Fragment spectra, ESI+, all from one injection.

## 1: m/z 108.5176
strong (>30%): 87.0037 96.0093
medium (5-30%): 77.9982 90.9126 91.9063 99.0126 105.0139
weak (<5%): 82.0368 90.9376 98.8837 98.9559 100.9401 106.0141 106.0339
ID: Unknown. Elutes at 10.7 min.

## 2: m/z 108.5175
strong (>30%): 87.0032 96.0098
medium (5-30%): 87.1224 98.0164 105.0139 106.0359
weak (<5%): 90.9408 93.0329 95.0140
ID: Unassigned. Elutes at 10.8 min.

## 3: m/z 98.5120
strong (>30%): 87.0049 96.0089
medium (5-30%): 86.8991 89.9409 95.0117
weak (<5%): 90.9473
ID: Not annotated. Elutes at 11.1 min.

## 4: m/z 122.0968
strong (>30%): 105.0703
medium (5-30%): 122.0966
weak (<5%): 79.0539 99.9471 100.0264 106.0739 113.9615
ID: Ion formula C8H12N+; adduct and structure open. Elutes at 11.2 min.
Assigned peaks: 79.0539 = C6H7+ loss of C2H5N | 105.0703 = C8H9+ loss of NH3 | 122.0966 = C8H12N+ (precursor)

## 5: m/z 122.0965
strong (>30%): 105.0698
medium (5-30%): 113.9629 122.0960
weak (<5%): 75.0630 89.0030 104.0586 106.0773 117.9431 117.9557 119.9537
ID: Ion formula C8H12N+; adduct and structure open. Class: Benzene and substituted derivatives. Elutes at 11.2 min.
Assigned peaks: 105.0698 = C8H9+ loss of NH3 | 122.0960 = C8H12N+ (precursor)

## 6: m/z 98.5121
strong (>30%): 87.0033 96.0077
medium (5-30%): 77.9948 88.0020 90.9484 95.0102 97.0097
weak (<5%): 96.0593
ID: Unknown. Elutes at 11.2 min.

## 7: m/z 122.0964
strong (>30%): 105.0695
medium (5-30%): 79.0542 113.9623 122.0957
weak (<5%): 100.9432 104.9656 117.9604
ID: Ion formula C8H12N+; adduct and structure open. Elutes at 11.3 min.
Assigned peaks: 79.0542 = C6H7+ loss of C2H5N | 105.0695 = C8H9+ loss of NH3 | 122.0957 = C8H12N+ (precursor)

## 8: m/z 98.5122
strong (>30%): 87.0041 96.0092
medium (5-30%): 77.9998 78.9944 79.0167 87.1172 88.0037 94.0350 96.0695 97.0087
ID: Not annotated. Elutes at 12.4 min.

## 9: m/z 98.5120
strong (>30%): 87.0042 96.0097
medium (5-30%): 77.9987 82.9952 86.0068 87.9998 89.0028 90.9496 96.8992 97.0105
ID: No annotation. Elutes at 12.5 min.

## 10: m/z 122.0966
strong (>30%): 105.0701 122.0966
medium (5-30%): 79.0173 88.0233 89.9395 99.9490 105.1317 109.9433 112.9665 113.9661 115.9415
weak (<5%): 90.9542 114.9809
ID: Ion formula C8H12N+; adduct and structure open. Class: Benzene and substituted derivatives. Elutes at 12.5 min.
Assigned peaks: 105.0701 = C8H9+ loss of NH3 | 122.0966 = C8H12N+ (precursor)

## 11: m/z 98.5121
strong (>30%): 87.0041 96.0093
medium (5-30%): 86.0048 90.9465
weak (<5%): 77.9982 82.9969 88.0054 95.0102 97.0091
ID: No confident match or formula. Elutes at 12.6 min.

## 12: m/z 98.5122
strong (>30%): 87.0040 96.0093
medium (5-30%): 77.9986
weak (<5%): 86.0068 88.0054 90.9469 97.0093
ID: Not annotated. Elutes at 12.6 min.

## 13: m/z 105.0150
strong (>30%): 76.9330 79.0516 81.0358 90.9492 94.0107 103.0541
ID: No confident match or formula. Elutes at 12.7 min.

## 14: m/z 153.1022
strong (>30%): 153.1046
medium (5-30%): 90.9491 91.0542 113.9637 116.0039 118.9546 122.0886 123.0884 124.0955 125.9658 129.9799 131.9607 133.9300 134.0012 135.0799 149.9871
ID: Not annotated. Elutes at 12.9 min.

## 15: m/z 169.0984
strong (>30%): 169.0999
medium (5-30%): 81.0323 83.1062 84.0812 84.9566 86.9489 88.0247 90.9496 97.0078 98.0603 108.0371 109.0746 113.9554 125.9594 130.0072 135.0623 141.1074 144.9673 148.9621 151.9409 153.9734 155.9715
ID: Unassigned. Elutes at 13.0 min.

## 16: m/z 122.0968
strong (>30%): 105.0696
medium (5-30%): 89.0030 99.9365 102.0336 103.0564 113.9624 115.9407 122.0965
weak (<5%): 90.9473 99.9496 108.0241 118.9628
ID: Ion formula C8H12N+; adduct and structure open. Class: Benzene and substituted derivatives. Elutes at 13.0 min.
Assigned peaks: 105.0696 = C8H9+ loss of NH3 | 122.0965 = C8H12N+ (precursor)

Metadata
Organism or sample type: Escherichia coli
Instrument: maXis 4G
Preparation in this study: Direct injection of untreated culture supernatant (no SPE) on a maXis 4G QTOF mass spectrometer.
Sample metadata: setting: American Gut bloom isolates; extract: untreated, no SPE; material: culture supernatant; method: direct injection, maXis 4G
Project: AMG Bloom Attack untreated supernatant
Tags: bloom, bacteria, cultures
